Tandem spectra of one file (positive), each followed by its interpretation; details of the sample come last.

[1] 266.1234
266.1236:15[C10H20NO7+ precursor] 249.1163:12 248.1128:100[C10H18NO6+] 248.0764:3 231.1064:3 230.1024:23[C10H16NO5+] 230.0658:3 212.0915:3 194.0812:4 182.0813:14[C9H12NO3+] 164.0706:4 144.0655:3 132.0769:45 128.0709:3 127.0392:3 116.0709:17[C5H10NO2+] 104.0710:6[C4H10NO2+] 98.0605:15[C5H8NO+] 97.0289:7[C5H5O2+] 90.0556:7[C3H8NO2+] 87.0446:11[C4H7O2+] 86.0606:10[C4H8NO+]
Annotation: Ion C10H20NO7+, likely [M+H]+ of C10H19NO7; structure open. Estimated probability 0.99. It comes off at 0.3 min.
Structure candidates for C10H19NO7 [M+H]+, most likely first: 1-[(3-carboxypropyl)amino]-1-deoxy-fructofuranose, O=C(O)CCCNCC1(O)OC(CO)C(O)C1O (0.13) | O=CC(NCCCC(=O)O)C(O)C(O)C(O)CO (in silico) (0.05) | O=C(O)CCCNCC(=O)C(O)C(O)C(O)CO (0.04) | something else (0.78)

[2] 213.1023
213.1023:35[C13H13N2O+ precursor] 169.1701:7 149.9402:11 149.1325:5 141.1387:7 135.1170:5 126.1279:7 109.1015:6 107.0859:5 100.1126:27 98.0968:7 97.0653:6[C6H9O+] 95.0861:8 95.0690:6 94.0657:100[C6H8N+ from *Nc1ccccc1] 93.0705:6[C7H9+] 88.0763:18 83.0861:4 81.0705:6[C6H9+] 72.0814:12 70.0658:6[C4H8N+] 67.0550:8[C5H7+]
Annotation: 1,3-Diphenylurea, O=C(Nc1ccccc1)Nc1ccccc1; C13H12N2O, [M+H]+. No standard was run. Estimated probability 1.00. It comes off at 4.2 min.
Structure candidates for C13H12N2O [M+H]+, most likely first: 1,3-Diphenylurea, O=C(Nc1ccccc1)Nc1ccccc1 (1.00) | something else (0.00)

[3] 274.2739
274.2740:100[C16H36NO2+ precursor] 161.8841:3 133.1014:4 106.0866:9[C4H12NO2+] 95.0860:6[C7H11+] 90.9772:5 88.0763:2[C4H10NO+] 83.8651:3 81.0703:4[C6H9+] 80.9485:3 80.0092:4 71.0862:4[C5H11+] 70.0658:4[C4H8N+] 59.9883:2 57.0707:3[C4H9+] 56.9764:3 54.9723:2
Annotation: Ion formula C16H36NO2+; adduct and structure open. Estimated probability 0.93. It comes off at 4.5 min.
Structure candidates, most likely first: Palmitic acid, CCCCCCCCCCCCCCCC(=O)O as [M+NH4]+ (0.30) | Methyl pentadecanoate, CCCCCCCCCCCCCCC(=O)OC as [M+NH4]+ (0.15) | Lauryldiethanolamine, CCCCCCCCCCCCN(CCO)CCO as [M+H]+ (0.03) | something else (0.52)

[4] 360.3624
360.3624:100[C25H46N+ precursor] 269.3033:7 268.2999:25[C18H38N+] 163.0755:2 105.0339:2 92.0581:5 91.8875:1 91.0548:49[C7H7+] 58.0659:19[C3H8N+]
Annotation: [M]+ of C25H46N: Cetalkonium, CCCCCCCCCCCCCCCC[N+](C)(C)Cc1ccccc1, or an isomer much like it. Class: Benzene and substituted derivatives. Estimated probability 0.99. It comes off at 6.1 min.
Structure candidates for C25H46N [M]+, most likely first: Cetalkonium, CCCCCCCCCCCCCCCC[N+](C)(C)Cc1ccccc1 (0.99) | something else (0.01)

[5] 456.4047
456.4050:22[C27H54NO4+ precursor] 144.1019:3 133.0861:3 115.0369:5 89.0603:5 86.0323:4 85.1018:2 85.0290:100[C4H5O2+] 71.0863:2 60.0816:10[C3H10N+] 57.0707:2
Annotation: Level 3: CAR 20:0 | C27H53NO4 | [M+H]+. It comes off at 6.4 min.

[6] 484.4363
484.4361:20[C29H58NO4+ precursor] 317.8652:3 248.9175:3 236.9134:3 219.9027:3 214.7812:4 144.1024:3 140.0687:3 95.0861:3 86.0324:6 85.0290:100[C4H5O2+] 72.0048:2 71.0864:3 60.0816:13[C3H10N+] 57.0708:3
Annotation: Ion formula C29H58NO4+; adduct and structure open. Class: Fatty Acyls. Estimated probability 1.00. It comes off at 6.9 min.

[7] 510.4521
510.4526:18[C31H60NO4+ precursor] 506.4840:4 434.4499:4 379.4598:4 265.8453:4 153.9274:3 133.0862:6 91.8871:9 89.0604:6 86.0324:6 85.0290:100[C4H5O2+] 71.0863:5[C5H11+] 69.0706:3 60.0816:11[C3H10N+] 59.0500:4 57.0707:5[C4H9+] 57.0343:4 54.9190:3 51.9694:3
Annotation: Ion formula C31H60NO4+; adduct and structure open. Class: Fatty Acyls. Estimated probability 0.98. It comes off at 6.9 min.

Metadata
Source: Homo sapiens
Acquired on: Q Exactive
Study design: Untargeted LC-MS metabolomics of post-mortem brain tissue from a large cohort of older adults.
Material: brain tissue
Study: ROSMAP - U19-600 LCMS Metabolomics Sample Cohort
